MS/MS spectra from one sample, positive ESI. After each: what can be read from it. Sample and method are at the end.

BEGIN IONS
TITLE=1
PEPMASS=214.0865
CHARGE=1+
130.0654 3
154.0653 42 C11H8N+
155.0683 6
168.0809 100 C12H10N+
169.0763 4
169.0844 12
170.0971 5 C12H12N+
172.0759 7 C11H10NO+
196.0762 9 C13H10NO+
214.0865 19 C13H12NO2+ (precursor)
END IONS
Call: C13H12NO2+; most likely C13H11NO2 as [M+H]+. No structure assigned. Elutes at 123 s.
Candidates for C13H11NO2 [M+H]+, with the chance of each: 7% 5-(1H-indol-3-yl)penta-2,4-dienoic acid, O=C(O)C=CC=Cc1c[nH]c2ccccc12; 5% 2-(3H-pyrrolo[1,2-a]indol-3-yl)acetic acid, O=C(O)CC1C=Cn2c1cc1ccccc12; 88% none of these

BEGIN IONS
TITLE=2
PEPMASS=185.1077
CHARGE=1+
126.0915 11
139.0757 9
144.0810 32 C10H10N+
156.0808 25 C11H10N+
158.0965 16 C11H12N+
168.0809 100 C12H10N+
168.1017 9
169.0842 16
170.0964 13
185.1076 90 C12H13N2+ (precursor)
END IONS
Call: Composition C12H13N2+; not identified further. Elutes at 124 s.

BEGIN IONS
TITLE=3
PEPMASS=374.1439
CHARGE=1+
72.0811 33
86.0965 42
111.0442 54 C6H7O2+
123.0442 33 C7H7O2+
139.0393 53 C7H7O3+
157.0497 36 C7H9O4+
165.0548 100 C9H9O3+
303.0862 74 C16H15O6+
339.1077 78 C16H19O8+
357.1177 31 C16H21O9+
END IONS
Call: Composition C16H24NO9+; not identified further. Elutes at 124 s.

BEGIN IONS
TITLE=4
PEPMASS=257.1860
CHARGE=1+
70.0654 6 C4H8N+
81.0700 4
84.0808 5 C5H10N+
86.0965 7 C5H12N+
98.0965 100 C6H12N+
99.0998 7
137.1329 8 C10H17+
163.1232 12 C10H15N2+
168.1020 10 C9H14NO2+
257.1861 43 C13H25N2O3+ (precursor)
END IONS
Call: C13H25N2O3+; most likely C13H24N2O3 as [M+H]+. No structure assigned. Elutes at 125 s.

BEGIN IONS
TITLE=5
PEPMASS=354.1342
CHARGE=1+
70.0653 25 C4H8N+
72.0811 16 C4H10N+
81.0337 14 C5H5O+
84.0809 18 C5H10N+
86.0965 36 C5H12N+
128.0821 13
130.0867 11 C6H12NO2+
136.0761 12 C8H10NO+
266.1176 16 C17H16NO2+
354.1336 100 C20H20NO5+ (precursor)
END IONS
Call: Formula only (level 4): ion C20H20NO5+; adduct uncertain. Elutes at 131 s.

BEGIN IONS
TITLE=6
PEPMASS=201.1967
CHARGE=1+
71.0859 5 C5H11+
86.0965 100 C5H12N+
87.0999 5
99.0805 7 C6H11O+
103.1231 7 C5H15N2+
105.0701 8 C8H9+
131.9745 13
139.0758 7
184.1700 31 C11H22NO+
201.1967 45 C11H25N2O+ (precursor)
END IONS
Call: C11H25N2O+; most likely C11H24N2O as [M+H]+. No structure assigned. Elutes at 134 s.
Candidates for C11H24N2O [M+H]+, with the chance of each: 12% N-(5-aminopentyl)-4-methylpentanamide, CC(C)CCC(=O)NCCCCCN (in silico); 5% N-(5-aminopentyl)hexanamide, CCCCCC(=O)NCCCCCN (in silico); 83% none of these

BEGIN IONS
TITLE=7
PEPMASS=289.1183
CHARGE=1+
86.0965 9 C5H12N+
170.0966 52 C12H12N+
180.0811 14 C13H10N+
188.0709 11 C11H10NO2+
210.0915 12 C14H12NO+
216.1020 100 C13H14NO2+
217.1055 15
226.0863 9 C14H12NO2+
272.0918 39 C15H14NO4+
289.1180 27 C15H17N2O4+ (precursor)
END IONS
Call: Composition C15H17N2O4+; not identified further. Likely class: Harmala alkaloids. Elutes at 141 s.

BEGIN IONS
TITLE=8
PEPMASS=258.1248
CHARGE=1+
72.0810 13 C4H10N+
81.0337 6 C5H5O+
100.0758 10 C5H10NO+
114.0916 8 C6H12NO+
166.0863 9 C9H12NO2+
184.0528 100 C9H11ClNO+
185.0560 10
186.0499 21
222.1129 7
258.1258 10 C13H21ClNO2+ (precursor)
END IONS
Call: C13H21ClNO2+; most likely C13H20ClNO2 as [M+H]+. No structure assigned. Elutes at 147 s.
Candidates for C13H20ClNO2 [M+H]+, with the chance of each: 45% CC(NC(C)(C)C)C(O)c1ccc(O)c(Cl)c1; 55% none of these

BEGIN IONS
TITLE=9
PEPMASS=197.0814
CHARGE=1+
85.0285 7 C4H5O2+
95.0857 9 C7H11+
107.0731 9
123.0805 7 C8H11O+
125.0029 9
151.0755 100 C9H11O2+
152.0788 9
152.1072 15
180.1023 8
197.0813 20 C10H13O4+ (precursor)
END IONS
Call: Composition C10H13O4+; not identified further. Elutes at 147 s.

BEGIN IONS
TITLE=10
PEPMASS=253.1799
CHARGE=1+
81.0700 46 C6H9+
95.0856 100 C7H11+
107.0856 45 C8H11+
109.1013 76 C8H13+
119.0857 38 C9H11+
175.1484 30 C13H19+
191.1434 27 C13H19O+
217.1588 27 C15H21O+
223.1693 63 C14H23O2+
235.1693 86 C15H23O2+
END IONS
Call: Composition C15H25O3+; not identified further. Elutes at 151 s.

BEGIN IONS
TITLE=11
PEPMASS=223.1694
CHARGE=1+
67.0546 12 C5H7+
81.0701 58 C6H9+
93.0700 11 C7H9+
95.0856 100 C7H11+
107.0857 36 C8H11+
109.1014 39 C8H13+
121.1014 10 C9H13+
123.1171 30 C9H15+
163.1482 30 C12H19+
223.1693 28 C14H23O2+ (precursor)
END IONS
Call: Composition C14H23O2+; not identified further. Elutes at 151 s.

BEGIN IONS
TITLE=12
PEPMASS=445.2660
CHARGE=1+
70.0655 14 C4H8N+
72.0811 29 C4H10N+
84.0811 5 C5H10N+
86.0965 100 C5H12N+
103.0392 6 C4H7O3+
116.0710 6 C5H10NO2+
187.1081 43 C8H15N2O3+
201.0879 6 C8H13N2O4+
215.1028 28 C9H15N2O4+
231.1705 23 C11H23N2O3+
END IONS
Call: C20H37N4O7+; most likely C20H36N4O7 as [M+H]+. No structure assigned. Elutes at 155 s.
Candidates for C20H36N4O7 [M+H]+, with the chance of each: 16% CC(C)CC(NC(=O)C(NC(=O)C(N)CC(=O)O)C(C)C)C(=O)NC(C(=O)O)C(C)C (in silico); 3% CCC(C)C(NC(=O)C(NC(=O)C(N)CC(=O)O)C(C)C)C(=O)NC(C(=O)O)C(C)C (in silico); 81% none of these

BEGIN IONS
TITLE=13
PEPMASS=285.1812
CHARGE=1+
58.0656 20 C3H8N+
70.0655 25 C4H8N+
86.0965 42 C5H12N+
100.0758 18 C5H10NO+
195.1130 28 C10H15N2O2+
239.1755 24 C13H23N2O2+
267.1703 100 C14H23N2O3+
268.1741 19
269.1756 17
285.1809 68 C14H25N2O4+ (precursor)
END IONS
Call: Best ion formula, uncertain: C14H25N2O4+. Elutes at 158 s.

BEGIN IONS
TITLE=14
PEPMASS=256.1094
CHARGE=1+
72.0811 5 C4H10N+
131.0732 4
139.0313 7 C8H8Cl+
144.1023 5
166.0420 6 C9H9ClN+
167.0500 9
182.0370 4 C9H9ClNO+
238.0993 100 C13H17ClNO+
239.1027 14
240.0964 20
END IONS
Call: Tentative: Radafaxine (C13H18ClNO2, [M+H]+), CC1NC(C)(C)COC1(O)c1cccc(Cl)c1, or a close isomer. The spectrum does not separate it from hydroxybupropion (CC(NC(C)(C)CO)C(=O)c1cccc(Cl)c1). Elutes at 158 s.

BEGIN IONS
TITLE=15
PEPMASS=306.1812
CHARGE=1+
70.0654 26 C4H8N+
81.0337 44 C5H5O+
138.0916 27 C8H12NO+
149.0711 25 C8H9N2O+
164.0706 52 C9H10NO2+
191.0818 80 C10H11N2O2+
229.0860 59
288.1227 35
289.1549 37 C16H21N2O3+
306.1820 100 C16H24N3O3+ (precursor)
END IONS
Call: Best ion formula, uncertain: C16H24N3O3+. Elutes at 162 s.

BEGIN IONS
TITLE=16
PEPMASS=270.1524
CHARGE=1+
57.0703 3
131.0494 2
132.0572 2
149.0836 5
196.0795 100 C10H14NOS+
197.0830 11
198.0753 3
214.0897 2
252.1416 5 C14H22NOS+
270.1520 12 C14H24NO2S+ (precursor)
END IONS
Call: C14H24NO2S+; most likely C14H23NO2S as [M+H]+. No structure assigned. Elutes at 163 s.
Candidates for C14H23NO2S [M+H]+, with the chance of each: 13% CSc1cc(C(O)C(C)NC(C)(C)C)ccc1O (in silico); 87% none of these

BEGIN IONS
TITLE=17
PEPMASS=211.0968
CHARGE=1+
55.0547 6 C4H7+
123.0442 46 C7H7O2+
149.0599 74 C9H9O2+
150.0631 9
165.0911 49 C10H13O2+
166.0943 7
175.0755 7 C11H11O2+
193.0864 100 C11H13O3+
194.0896 12
194.1181 18
END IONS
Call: C11H15O4+; most likely C11H14O4 as [M+H]+. No structure assigned. Elutes at 163 s.
Candidates for C11H14O4 [M+H]+, with the chance of each: 42% O=C(O)CCCCc1cc(O)cc(O)c1; 8% 5-34DiHydroxyPhenylValeric acid, O=C(O)CCCCc1ccc(O)c(O)c1; 50% none of these

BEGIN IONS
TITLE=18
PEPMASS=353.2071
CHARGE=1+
55.0547 6 C4H7+
83.0857 8 C6H11+
126.0916 23 C7H12NO+
136.0760 12 C8H10NO+
164.0706 64 C9H10NO2+
165.0547 10 C9H9O3+
182.0817 8 C9H12NO3+
210.1127 100 C11H16NO3+
211.0969 8 C11H15O4+
211.1160 15
END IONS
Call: Formula C18H28N2O5 ([M+H]+), rings plus double bonds: 6. No structure assigned. Elutes at 164 s.

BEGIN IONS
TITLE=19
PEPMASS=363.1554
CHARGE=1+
70.0654 15 C4H8N+
81.0337 49 C5H5O+
84.0809 15 C5H10N+
86.0965 17 C5H12N+
152.0709 42 C8H10NO2+
166.0864 52 C9H12NO2+
168.1019 28 C9H14NO2+
194.0817 100 C10H12NO3+
239.1391 23 C12H19N2O3+
267.1316 21
END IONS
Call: Best ion formula, uncertain: C18H23N2O6+. Elutes at 165 s.

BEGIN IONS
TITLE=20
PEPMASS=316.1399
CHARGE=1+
71.0494 100 C4H7O+
86.0965 10
117.0548 18 C5H9O3+
123.0443 32 C7H7O2+
159.0918 8
165.0548 80 C9H9O3+
166.0581 8
235.0965 13 C13H15O4+
281.1020 40 C14H17O6+
282.1055 9
END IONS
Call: C14H22NO7+; most likely C14H18O7 as [M+NH4]+. No structure assigned. Elutes at 166 s.
